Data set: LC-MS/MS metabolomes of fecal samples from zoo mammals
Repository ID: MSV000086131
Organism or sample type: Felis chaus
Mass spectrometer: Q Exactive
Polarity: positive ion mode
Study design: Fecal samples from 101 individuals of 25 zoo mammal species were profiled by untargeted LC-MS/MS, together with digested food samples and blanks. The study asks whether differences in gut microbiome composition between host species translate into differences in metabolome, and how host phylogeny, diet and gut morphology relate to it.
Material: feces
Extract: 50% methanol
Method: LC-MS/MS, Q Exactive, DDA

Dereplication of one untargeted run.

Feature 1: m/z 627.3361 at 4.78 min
mz: 126.091 relInt: 11 label: C7H12NO+ / mz: 180.102 relInt: 5 label: C10H14NO2+ / mz: 291.169 relInt: 5 label: C16H23N2O3+ / mz: 299.139 relInt: 7 label: C17H19N2O3+ / mz: 301.154 relInt: 5 label: C17H21N2O3+ / mz: 309.180 relInt: 10 label: C16H25N2O4+ / mz: 343.165 relInt: 6 label: C19H23N2O4+ / mz: 359.159 relInt: 13 label: C19H23N2O5+ / mz: 361.176 relInt: 6 label: C19H25N2O5+ / mz: 363.154 relInt: 5 /
mz: 377.170 relInt: 100 label: C19H25N2O6+ / mz: 466.233 relInt: 32 label: C26H32N3O5+ / mz: 484.243 relInt: 12 label: C26H34N3O6+ / mz: 502.255 relInt: 12 label: C26H36N3O7+
What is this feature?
Likely formula C33H46N4O8 ([M+H]+, ion C33H47N4O8+). Class: Tetrapyrroles and derivatives. Confidence 0.91.

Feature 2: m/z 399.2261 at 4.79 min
mz: 107.049 relInt: 23 label: C7H7O+ / mz: 108.081 relInt: 3 / mz: 126.091 relInt: 3 / mz: 150.091 relInt: 8 label: C9H12NO+ / mz: 168.102 relInt: 100 label: C9H14NO2+ / mz: 274.143 relInt: 11 label: C16H20NO3+ / mz: 275.175 relInt: 16 label: C16H23N2O2+ / mz: 293.186 relInt: 17 label: C16H25N2O3+
Identity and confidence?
Likely formula C23H30N2O4 ([M+H]+, ion C23H31N2O4+). Confidence 0.84.

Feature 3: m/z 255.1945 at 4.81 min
mz: 71.049 relInt: 48 label: C4H7O+ / mz: 107.085 relInt: 21 label: C8H11+ / mz: 109.101 relInt: 23 label: C8H13+ / mz: 121.101 relInt: 29 label: C9H13+ / mz: 123.117 relInt: 20 label: C9H15+ / mz: 125.096 relInt: 17 label: C8H13O+ / mz: 133.101 relInt: 18 label: C10H13+ / mz: 139.112 relInt: 22 label: C9H15O+ / mz: 149.132 relInt: 37 label: C11H17+ / mz: 151.112 relInt: 39 label: C10H15O+ /
mz: 191.179 relInt: 18 label: C14H23+ (loss of CH2O2 + H2O) / mz: 193.159 relInt: 42 label: C13H21O+ (loss of C2H6O2) / mz: 219.174 relInt: 61 label: C15H23O+ (loss of 2 H2O) / mz: 237.185 relInt: 100 label: C15H25O2+ (loss of H2O)
Identity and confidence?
Ion formula C15H27O3+; adduct and structure open. Confidence 1.00.

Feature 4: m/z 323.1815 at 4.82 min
mz: 83.085 relInt: 1 label: C6H11+ / mz: 95.086 relInt: 1 / mz: 109.101 relInt: 1 / mz: 121.101 relInt: 1 label: C9H13+ / mz: 125.021 relInt: 2 label: C4H6NaO3+ / mz: 142.123 relInt: 3 / mz: 195.099 relInt: 1 / mz: 209.060 relInt: 1 / mz: 221.151 relInt: 17 label: C12H22NaO2+ / mz: 249.145 relInt: 1 label: C13H22NaO3+ (loss of C3H6O2) /
mz: 261.182 relInt: 8 label: C15H26NaO2+ (loss of CH2O3) / mz: 277.131 relInt: 1 / mz: 305.172 relInt: 21 label: C16H26NaO4+ (loss of H2O) / mz: 323.182 relInt: 100 label: precursor
Annotation?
Likely formula C16H28O5 ([M+Na]+, ion C16H28NaO5+). Confidence 0.98.

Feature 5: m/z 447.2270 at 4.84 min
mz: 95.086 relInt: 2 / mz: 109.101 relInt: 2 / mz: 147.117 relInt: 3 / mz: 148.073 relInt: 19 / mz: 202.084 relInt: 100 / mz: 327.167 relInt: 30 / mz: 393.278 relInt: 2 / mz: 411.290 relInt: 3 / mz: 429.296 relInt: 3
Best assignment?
Not annotated.

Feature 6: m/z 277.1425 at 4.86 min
mz: 93.070 relInt: 8 label: C7H9+ / mz: 139.075 relInt: 11 label: C8H11O2+ / mz: 151.075 relInt: 9 label: C9H11O2+ / mz: 165.091 relInt: 25 label: C10H13O2+ / mz: 189.091 relInt: 24 label: C12H13O2+ (loss of C4H8O2) / mz: 189.127 relInt: 10 label: C13H17O+ (loss of C3H4O3) / mz: 203.106 relInt: 17 label: C13H15O2+ (loss of C3H6O2) / mz: 213.127 relInt: 14 label: C15H17O+ (loss of CH2O2 + H2O) / mz: 215.107 relInt: 26 label: C14H15O2+ (loss of C2H6O2) / mz: 217.122 relInt: 27 label: C14H17O2+ (loss of C2H4O2) /
mz: 231.138 relInt: 100 label: C15H19O2+ (loss of CH2O2) / mz: 241.122 relInt: 39 label: C16H17O2+ (loss of 2 H2O) / mz: 259.133 relInt: 59 label: C16H19O3+ (loss of H2O) / mz: 277.142 relInt: 15 label: precursor
What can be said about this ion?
Likely formula C16H20O4 ([M+H]+, ion C16H21O4+). Confidence 0.85.
Candidates, with the chance of each: CC1=C(C)C(=O)C(CCC2(C)CCC(=O)O2)=C(C)C1=O as [M+H]+ 0.21; CC(=CCC1=C(C)C(=O)C(C)=C(C)C1=O)CCC(=O)O as [M+H]+ 0.16; Tocopheronic acid, CC1=C(C)C(=O)C(CCC(C)(O)CCC(=O)O)=C(C)C1=O as [M+H-H2O]+ 0.07; something else 0.56

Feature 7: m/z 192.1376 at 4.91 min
mz: 71.049 relInt: 7 label: C4H7O+ / mz: 105.070 relInt: 100 label: C8H9+ (loss of C4H9NO) / mz: 105.963 relInt: 10 / mz: 107.960 relInt: 46 / mz: 110.009 relInt: 10 / mz: 121.101 relInt: 7 label: C9H13+ (loss of C3H5NO) / mz: 122.096 relInt: 96 label: C8H12N+ (loss of C4H6O) / mz: 128.019 relInt: 72 / mz: 146.030 relInt: 12 / mz: 151.001 relInt: 5 /
mz: 151.035 relInt: 6 / mz: 151.950 relInt: 16 / mz: 169.960 relInt: 10 / mz: 192.138 relInt: 34 label: precursor
What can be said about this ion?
Likely formula C12H17NO ([M+H]+, ion C12H18NO+). Confidence 0.98.
Candidates for C12H17NO [M+H]+, with the chance of each: C4 0 N-Acyl 2-phenylethylamine, CCCC(=O)NCCc1ccccc1 0.45; N-Phenethylisobutyramide, CC(C)C(=O)NCCc1ccccc1 0.31; something else 0.24

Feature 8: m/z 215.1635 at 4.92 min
mz: 69.070 relInt: 100 label: C5H9+ / mz: 95.085 relInt: 31 label: C7H11+ / mz: 109.101 relInt: 22 label: C8H13+ / mz: 113.060 relInt: 50 label: C6H9O2+ / mz: 119.085 relInt: 19 label: C9H11+ (loss of C3H12O3) / mz: 121.101 relInt: 29 label: C9H13+ (loss of C3H10O3) / mz: 123.117 relInt: 23 label: C9H15+ (loss of C3H8O3) / mz: 132.955 relInt: 16 / mz: 150.966 relInt: 21 / mz: 151.148 relInt: 29 label: C11H19+ (loss of CH2O2 + H2O) /
mz: 151.939 relInt: 21 / mz: 161.132 relInt: 76 label: C12H17+ (loss of 3 H2O) / mz: 179.143 relInt: 73 label: C12H19O+ (loss of 2 H2O) / mz: 197.153 relInt: 17 label: C12H21O2+ (loss of H2O)
Annotation?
Likely formula C12H22O3 ([M+H]+, ion C12H23O3+). Confidence 0.96.

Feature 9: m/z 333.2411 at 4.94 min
mz: 81.070 relInt: 18 label: C6H9+ / mz: 85.065 relInt: 21 label: C5H9O+ / mz: 107.085 relInt: 31 label: C8H11+ / mz: 121.101 relInt: 21 label: C9H13+ / mz: 133.101 relInt: 18 label: C10H13+ / mz: 135.117 relInt: 47 label: C10H15+ / mz: 149.132 relInt: 21 label: C11H17+ / mz: 159.117 relInt: 26 label: C12H15+ / mz: 267.210 relInt: 36 / mz: 279.210 relInt: 52 label: C21H27+ (loss of 3 H2O) /
mz: 285.221 relInt: 33 / mz: 297.221 relInt: 100 label: C21H29O+ (loss of 2 H2O) / mz: 315.231 relInt: 30 label: C21H31O2+ (loss of H2O) / mz: 333.242 relInt: 59 label: precursor
Identity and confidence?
Formula C21H32O3, ion [M+H]+. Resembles Alfaxalone (CC(=O)C1CCC2C3CCC4CC(O)CCC4(C)C3C(=O)CC12C) but not peak for peak; possibly an isomer. Compound class: Steroids and steroid derivatives.

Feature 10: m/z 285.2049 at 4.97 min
mz: 81.070 relInt: 41 label: C6H9+ / mz: 95.086 relInt: 99 label: C7H11+ / mz: 107.086 relInt: 53 label: C8H11+ / mz: 109.101 relInt: 79 label: C8H13+ / mz: 113.060 relInt: 55 label: C6H9O2+ / mz: 119.086 relInt: 51 label: C9H11+ / mz: 121.101 relInt: 100 label: C9H13+ / mz: 137.096 relInt: 80 label: C9H13O+ / mz: 139.112 relInt: 62 label: C9H15O+ / mz: 173.133 relInt: 86 label: C13H17+ /
mz: 203.180 relInt: 44 label: C15H23+ (loss of CH6O4) / mz: 213.164 relInt: 86 label: C16H21+ (loss of H8O4) / mz: 231.174 relInt: 80 label: C16H23O+ (loss of 3 H2O) / mz: 249.185 relInt: 75 label: C16H25O2+ (loss of 2 H2O)
Identity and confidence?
Ion formula C16H29O4+; adduct and structure open. Confidence 1.00.

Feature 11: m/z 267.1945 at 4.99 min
mz: 69.070 relInt: 44 label: C5H9+ / mz: 93.070 relInt: 44 label: C7H9+ / mz: 95.086 relInt: 91 label: C7H11+ / mz: 107.086 relInt: 44 label: C8H11+ / mz: 109.101 relInt: 64 label: C8H13+ / mz: 113.059 relInt: 49 label: C6H9O2+ / mz: 119.086 relInt: 51 label: C9H11+ / mz: 121.101 relInt: 100 label: C9H13+ / mz: 135.117 relInt: 42 label: C10H15+ / mz: 137.096 relInt: 77 label: C9H13O+ /
mz: 173.132 relInt: 62 label: C13H17+ (loss of C3H10O3) / mz: 213.164 relInt: 70 label: C16H21+ (loss of 3 H2O) / mz: 231.175 relInt: 52 label: C16H23O+ (loss of 2 H2O) / mz: 249.185 relInt: 62 label: C16H25O2+ (loss of H2O)
Annotation?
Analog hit: 7-methylidene-10-oxo-4-propan-2-ylundec-5-enoic acid | C=C(C=CC(CCC(=O)O)C(C)C)CCC(C)=O | [M+H]+ | delta +14.0157 | +CH2. That gives C16H26O3 ([M+H]+). The link is tentative.

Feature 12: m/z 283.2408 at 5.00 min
mz: 81.070 relInt: 7 label: C6H9+ / mz: 95.085 relInt: 9 label: C7H11+ / mz: 97.101 relInt: 5 label: C7H13+ / mz: 121.101 relInt: 5 label: C9H13+ / mz: 135.117 relInt: 7 label: C10H15+ / mz: 147.117 relInt: 5 label: C11H15+ / mz: 149.133 relInt: 7 label: C11H17+ / mz: 159.117 relInt: 11 label: C12H15+ / mz: 161.132 relInt: 5 label: C12H17+ / mz: 173.132 relInt: 8 label: C13H17+ /
mz: 187.148 relInt: 12 label: C14H19+ (loss of C7H12) / mz: 201.164 relInt: 25 label: C15H21+ (loss of C6H10) / mz: 227.179 relInt: 8 label: C17H23+ (loss of C4H8) / mz: 283.242 relInt: 100 label: precursor
Best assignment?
Ion formula C21H31+; adduct and structure open. Confidence 0.95.
Candidates for C21H34O2 [M+H-2H2O]+, with the chance of each: C=CC1CCC2C3C(O)CC4CC(O)CCC4(C)C3CCC12C 0.13; C=CC1CCC2C3CCC4CC(O)CCC4(C)C3CC(O)C12C 0.09; something else 0.78
